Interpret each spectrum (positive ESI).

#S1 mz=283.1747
strong (>30%): 89.0598 [C4H9O2+ (*CCOCCO)] 133.0861 [C6H13O3+ (*CCOCCOCCO)] 239.1493 [C10H23O6+]
medium (5-30%): 73.0288 87.0442 [C4H7O2+] 177.1120 [C8H17O4+ (*CCOCCOCCOCCO)]
weak (<5%): 151.0968 [C6H15O4+ (*OCCOCCOCCO)] 283.1739 [C12H27O7+ precursor]
Which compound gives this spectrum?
[M+H]+, C12H26O7, C(COCCOCCOCCO)OCCOCCO, Hexaethylene glycol [level 2]. Compound class: Organooxygen compounds. Eluted at 0.0 min.

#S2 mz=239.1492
strong (>30%): 89.0599 [C4H9O2+] 133.0860 [C6H13O3+] 195.1228 [C8H19O5+]
medium (5-30%): 59.0497 [C3H7O+] 73.0288 [C3H5O2+] 105.0337 [C7H5O+] 163.0753 177.1120 [C8H17O4+] 239.1489 [C10H23O6+ precursor]
weak (<5%): 87.0442 90.0631 107.0704 151.0969 [C6H15O4+]
Best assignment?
The ion is C10H23O6+. Likely class: Organooxygen compounds. May be an in-source fragment. Eluted at 0.0 min.

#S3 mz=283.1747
strong (>30%): 89.0599 [C4H9O2+ (*CCOCCO)] 133.0860 [C6H13O3+ (*CCOCCOCCO)]
medium (5-30%): 73.0288 87.0442 [C4H7O2+] 177.1124 [C8H17O4+ (*CCOCCOCCOCCO)] 239.1492 [C10H23O6+] 283.1740 [C12H27O7+ precursor]
weak (<5%): 90.0633 116.0708 266.1377
What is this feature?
Hexaethylene glycol, C12H26O7, [M+H]+, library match (level 2). SMILES OCCOCCOCCOCCOCCOCCO. Compound class: Organic oxygen compounds / Organooxygen compounds. Eluted at 0.7 min.

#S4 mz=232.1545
strong (>30%): 83.0606 85.0285 [C4H5O2+] 93.0700 [C7H9+] 97.1012 [C7H13+] 98.9753 99.0441 [C5H7O2+] 119.0857 [C9H11+] 123.0806 [C8H11O+] 133.1013 [C10H13+] 137.0963 [C9H13O+] 151.0754 [C9H11O2+] 158.9968 169.0860 [C9H13O3+] 173.0958 177.0075 179.0712 179.1066 [C11H15O2+] 197.1173 [C11H17O3+] 213.0785 222.0836
medium (5-30%): 101.0234 [C4H5O3+] 105.0700 [C8H9+] 121.0647 [C8H9O+] 133.0605 151.1116 [C10H15O+] 189.1274 197.0811 232.1544 [C11H22NO4+ precursor]
Best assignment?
The ion is C11H22NO4+. Eluted at 1.8 min.

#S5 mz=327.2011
strong (>30%): 89.0598 [C4H9O2+] 133.0860 [C6H13O3+]
medium (5-30%): 73.0288 [C3H5O2+] 87.0443 [C4H7O2+] 177.1123 [C8H17O4+] 283.1747 [C12H27O7+] 327.2006 [C14H31O8+ precursor]
weak (<5%): 134.0891
Which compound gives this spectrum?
The ion is C14H31O8+. Likely class: Organooxygen compounds. Eluted at 0.2 min.

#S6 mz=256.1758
strong (>30%): 89.0599 [C4H9O2+ (*CCOCCO)] 133.0860 [C6H13O3+ (*CCOCCOCCO)] 239.1491 [C10H23O6+]
medium (5-30%): 140.0683 151.0967 [C6H15O4+ (*OCCOCCOCCO)] 177.1123 [C8H17O4+ (*CCOCCOCCOCCO)] 240.1526
weak (<5%): 90.0631 134.0893 195.1227
Annotation?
[M+NH4]+ of C10H22O6: pentaethylene glycol, OCCOCCOCCOCCOCCO. Likely class: Organooxygen compounds. Eluted at 1.0 min.
Candidates for C10H22O6 [M+NH4]+, with the chance of each: pentaethylene glycol, OCCOCCOCCOCCOCCO 0.91; other 0.09

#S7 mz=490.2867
strong (>30%): 89.0599 [C4H9O2+] 133.0860 [C6H13O3+]
medium (5-30%): 69.0339 [C4H5O+] 83.0493 [C5H7O+] 85.0286 [C4H5O2+] 87.0442 [C4H7O2+] 111.0442 [C6H7O2+] 129.0548 [C6H9O3+] 147.0654 [C6H11O4+] 173.0815 [C8H13O4+] 177.1124 [C8H17O4+] 327.2012 [C14H31O8+] 473.2598 [C20H41O12+]
weak (<5%): 90.0632 134.0893 195.1226 328.2048
Best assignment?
Ion C20H44NO12+, likely [M+NH4]+ of C20H40O12; structure open. Likely class: Organooxygen compounds. Eluted at 1.8 min.

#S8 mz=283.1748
strong (>30%): 89.0598 [C4H9O2+ (*CCOCCO)] 133.0860 [C6H13O3+ (*CCOCCOCCO)] 239.1490 [C10H23O6+]
medium (5-30%): 73.0287 87.0442 [C4H7O2+] 177.1125 [C8H17O4+ (*CCOCCOCCOCCO)] 266.1388
weak (<5%): 90.0632 105.0701 151.0970 [C6H15O4+ (*OCCOCCOCCO)] 283.1781 [C12H27O7+ precursor]
Identity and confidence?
[M+H]+ of Hexaethylene glycol (C12H26O7); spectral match. OCCOCCOCCOCCOCCOCCO. (Organic oxygen compounds / Organooxygen compounds). Eluted at 1.0 min.

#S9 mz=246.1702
strong (>30%): 95.0492 [C6H7O+] 99.0441 [C5H7O2+] 109.0649 [C7H9O+] 135.0805 [C9H11O+] 151.1119 [C10H15O+] 153.0911 [C9H13O2+] 169.1225 [C10H17O2+] 193.1223 [C12H17O2+] 211.1330 [C12H19O3+]
medium (5-30%): 71.0495 [C4H7O+] 81.0701 [C6H9+] 86.0965 93.0699 [C7H9+] 95.0856 [C7H11+] 100.0474 105.0700 [C8H9+] 111.0805 [C7H11O+] 123.0804 [C8H11O+] 124.0871 133.1013 [C10H13+] 136.0842 151.0757 [C9H11O2+] 154.0947 167.1070 [C10H15O2+] 175.1118 [C12H15O+] 194.1254 212.1365 229.1449 [C12H21O4+]
What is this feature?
Ion C12H24NO4+, likely [M+NH4]+ of C12H20O4; structure open. Eluted at 1.8 min.

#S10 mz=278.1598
strong (>30%): 214.1439 [C11H20NO3+] 232.1545 [C11H22NO4+] 242.1388 [C12H20NO4+] 260.1491 [C12H22NO5+]
medium (5-30%): 69.0702 [C5H9+] 70.0655 [C4H8N+] 85.0286 [C4H5O2+] 86.0966 [C5H12N+] 88.0394 [C3H6NO2+] 98.0965 [C6H12N+] 99.0442 [C5H7O2+] 132.1018 [C6H14NO2+] 140.1071 [C8H14NO+] 144.1022 [C7H14NO2+] 145.0733 149.0234 [C8H5O3+] 161.0186 179.0296 196.1333 [C11H18NO2+] 215.1474 232.1196 [C10H18NO5+] 243.1419 261.1524
weak (<5%): 123.0440 140.0687 224.1288 [C12H18NO3+] 233.1582 278.1593 [C12H24NO6+ precursor]
Identity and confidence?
Ion C12H24NO6+, likely [M+H]+ of C12H23NO6; structure open. Eluted at 0.5 min.

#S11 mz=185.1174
strong (>30%): 84.9599 85.0650 [C5H9O+] 107.0856 [C8H11+] 109.0649 [C7H9O+] 125.0962 [C8H13O+] 149.0963 [C10H13O+] 167.1068 [C10H15O2+]
medium (5-30%): 57.0340 [C3H5O+] 79.0545 [C6H7+] 81.0701 [C6H9+] 91.0544 [C7H7+] 93.0700 [C7H9+] 95.0856 [C7H11+] 97.0650 [C6H9O+] 97.1013 [C7H13+] 108.0889 113.9639 117.9801 121.1013 [C9H13+] 123.0805 [C8H11O+] 125.0599 [C7H9O2+] 126.0549 131.0856 [C10H11+] 134.0319 138.0550 139.1119 [C9H15O+] 143.9971 168.1108
Annotation?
The ion is C10H17O3+. Eluted at 1.4 min.

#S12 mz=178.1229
strong (>30%): 119.0493 [C8H7O+] 178.1228 [C11H16NO+ precursor]
medium (5-30%): 58.0657 [C3H8N+] 73.0288 91.0543 [C7H7+] 105.0700 [C8H9+]
weak (<5%): 59.0734 106.0733 120.0526 128.9509 129.0699 135.9453 146.0966 [C10H12N+] 146.9614 149.0123
Best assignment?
The ion is C11H16NO+. Eluted at 1.4 min.
Candidates for C11H16NO [M]+, with the chance of each: (3-formylphenyl)methyl-trimethylazanium, C[N+](C)(C)Cc1cccc(C=O)c1 0.34; (2-formylphenyl)methyl-trimethylazanium, C[N+](C)(C)Cc1ccccc1C=O 0.27; trimethyl(phenacyl)azanium, C[N+](C)(C)CC(=O)c1ccccc1 0.16; (4-formylphenyl)methyl-trimethylazanium, C[N+](C)(C)Cc1ccc(C=O)cc1 0.04; other 0.19

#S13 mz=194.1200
strong (>30%): 89.0599 194.1178 [C11H16NO2+ precursor]
medium (5-30%): 58.0657 [C3H8N+] 87.0443 [C4H7O2+] 107.0704 108.0808 [C7H10N+] 133.0861 135.0442 [C8H7O2+] 177.1008
weak (<5%): 121.0650 [C8H9O+] 149.0124 151.0969 164.9847
Which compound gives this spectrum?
The ion is C11H16NO2+. Eluted at 0.5 min.

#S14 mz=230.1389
strong (>30%): 72.0811 [C4H10N+] 84.0446 [C4H6NO+] 86.0966 [C5H12N+] 116.0708 [C5H10NO2+] 118.0863 [C5H12NO2+] 183.1132
medium (5-30%): 70.0655 [C4H8N+] 85.0652 [C5H9O+] 129.0659 130.0501 [C5H8NO3+] 147.0762 167.0704 [C9H11O3+] 184.1171
weak (<5%): 55.0549 99.0444 [C5H7O2+] 132.1021 138.0913 [C8H12NO+] 155.1178 167.1072 168.0739 169.0865 185.1651
What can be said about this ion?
Ion C11H20NO4+, likely [M+H]+ of C11H19NO4; structure open. Likely class: Carboxylic acids and derivatives. Eluted at 1.0 min.
Candidates for C11H19NO4 [M+H]+, with the chance of each: 3-methyl-2-(5-oxohexanoylamino)butanoic acid, CC(=O)CCCC(=O)NC(C(=O)O)C(C)C 0.11; other 0.89

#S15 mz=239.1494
strong (>30%): 89.0599 [C4H9O2+] 133.0861 [C6H13O3+]
medium (5-30%): 59.0497 [C3H7O+] 73.0288 [C3H5O2+] 90.0632 105.0336 [C7H5O+] 163.0756 195.1228 [C8H19O5+] 239.1483 [C10H23O6+ precursor]
weak (<5%): 87.0442 107.0704 151.0966 177.1124 [C8H17O4+]
Which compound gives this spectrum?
The ion is C10H23O6+. Likely class: Organooxygen compounds. May be an in-source fragment. Eluted at 0.2 min.

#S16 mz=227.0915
strong (>30%): 167.0704 [C9H11O3+] 178.0625 [C10H10O3+•] 209.0811 [C11H13O4+] 227.0911 [C11H15O5+ precursor]
medium (5-30%): 73.0288 [C3H5O2+] 109.0650 [C7H9O+] 109.1012 [C8H13+] 112.0394 123.0805 [C8H11O+] 125.0598 [C7H9O2+] 137.0602 [C8H9O2+] 139.0755 [C8H11O2+] 151.0757 [C9H11O2+] 152.0470 155.0704 [C8H11O3+] 163.0393 [C9H7O3+] 166.0627 [C9H10O3+•] 167.1067 168.0738 179.0664 181.0502 [C9H9O4+] 181.0858 [C10H13O3+] 183.0654 [C9H11O4+] 191.1068 195.0654 [C10H11O4+] 196.0717 203.0594 210.0847
Identity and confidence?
The ion is C11H15O5+. Eluted at 1.7 min.

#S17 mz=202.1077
strong (>30%): 86.0602 [C4H8NO+] 99.0441 [C5H7O2+] 184.0968 [C9H14NO3+]
medium (5-30%): 71.0494 [C4H7O+] 84.9599 87.0442 [C4H7O2+] 95.0491 [C6H7O+] 95.0855 [C7H11+] 97.0650 [C6H9O+] 98.0601 [C5H8NO+] 100.0476 104.0707 [C4H10NO2+] 107.0491 [C7H7O+] 109.0649 [C7H9O+] 121.0648 [C8H9O+] 125.0596 [C7H9O2+] 127.0752 [C7H11O2+] 131.9742 139.0756 [C8H11O2+] 149.0598 [C9H9O2+] 155.0704 [C8H11O3+] 155.1064 156.1386 159.9691 166.0863 [C9H12NO2+] 167.0706 [C9H11O3+] 185.0810 [C9H13O4+] 202.1081 [C9H16NO4+ precursor]
What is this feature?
The ion is C9H16NO4+. Eluted at 0.8 min.

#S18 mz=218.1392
strong (>30%): 87.0442 [C4H7O2+] 172.1333 [C9H18NO2+]
medium (5-30%): 69.0701 [C5H9+] 98.0964 [C6H12N+] 104.0706 [C4H10NO2+] 144.1020 [C7H14NO2+] 149.0121 155.0704 [C8H11O3+] 173.1369 177.0073 189.0436 194.9436 207.0534 218.1385 [C10H20NO4+ precursor]
weak (<5%): 56.9654 111.0443 171.0332 173.0809
Annotation?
The ion is C10H20NO4+. Likely class: Carboxylic acids and derivatives. Eluted at 0.9 min.

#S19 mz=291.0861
strong (>30%): 123.0442 [C7H7O2+] 139.0391 [C7H7O3+]
medium (5-30%): 124.0476 140.0424 147.0442 [C9H7O2+] 165.0548 [C9H9O3+] 207.0655 [C11H11O4+] 217.0384
weak (<5%): 95.0493 [C6H7O+] 161.0602 [C10H9O2+] 179.0704 [C10H11O3+] 239.1282 291.0865 [C15H15O6+ precursor]
Which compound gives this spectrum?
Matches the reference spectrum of epicatechin. Formula C15H14O6, ion [M+H]+, structure O1c2cc(O)cc(O)c2CC(O)C1c1ccc(O)c(O)c1. Ambiguous: 3`,4,4`,5,7-Pentahydroxyflavan (Oc1cc(O)c2c(c1)OC(c1ccc(O)c(O)c1)CC2O) fits too. (Phenylpropanoids and polyketides > Flavonoids). Eluted at 1.6 min.

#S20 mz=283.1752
strong (>30%): 89.0599 [C4H9O2+] 133.0860 [C6H13O3+]
medium (5-30%): 73.0287 87.0442 [C4H7O2+] 103.0391 177.1125 [C8H17O4+] 215.0593 221.1027 239.1491 [C10H23O6+]
weak (<5%): 90.0632 103.0753 195.1229 [C8H19O5+] 283.1754 [C12H27O7+ precursor]
Best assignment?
Formula C12H26O7, ion [M+H]+. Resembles Hexaethylene glycol (OCCOCCOCCOCCOCCOCCO) but not peak for peak; possibly an isomer. Class: Organooxygen compounds. Eluted at 1.3 min.

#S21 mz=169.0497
strong (>30%): 109.0285 [C6H5O2+] 123.0805 141.0547 [C7H9O3+] 169.0497 [C8H9O4+ precursor]
medium (5-30%): 81.0337 [C5H5O+] 81.0701 [C6H9+] 95.0856 126.0312 [C6H6O3+•] 142.0582 151.0755 154.0262
weak (<5%): 79.0545 [C6H7+] 105.0699 109.0650 111.0076 111.0441 124.0840 125.0596
Annotation?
Ion C8H9O4+, likely [M+H]+ of C8H8O4; structure open. Eluted at 1.5 min.
Candidates for C8H8O4 [M+H]+, with the chance of each: 2,6-Dimethoxyquinone, COC1=CC(=O)C=C(OC)C1=O 0.18; 2,5-Dimethoxy-1,4-benzoquinone, COC1=CC(=O)C(OC)=CC1=O 0.14; 4,5-dimethoxycyclohexa-3,5-diene-1,2-dione, COC1=CC(=O)C(=O)C=C1OC 0.05; 3,5-dimethoxycyclohexa-3,5-diene-1,2-dione, COC1=CC(=O)C(=O)C(OC)=C1 0.04; other 0.59

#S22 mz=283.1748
strong (>30%): 89.0599 [C4H9O2+ (*CCOCCO)] 133.0860 [C6H13O3+ (*CCOCCOCCO)]
medium (5-30%): 73.0288 87.0442 [C4H7O2+] 177.1122 [C8H17O4+ (*CCOCCOCCOCCO)] 239.1491 [C10H23O6+] 283.1752 [C12H27O7+ precursor]
weak (<5%): 90.0633
Which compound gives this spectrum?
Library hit: Hexaethylene glycol; C12H26O7; [M+H]+; OCCOCCOCCOCCOCCOCCO. No standard was run, so an isomer is possible. Belongs to Organic oxygen compounds / Organooxygen compounds. Eluted at 0.2 min.

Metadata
Organism or sample type: Homo sapiens
Mass spectrometer: Q Exactive
Extract: ethanol-water (9:1)
Method: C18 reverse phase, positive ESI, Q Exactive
Time: day 5
Material: feces
Repository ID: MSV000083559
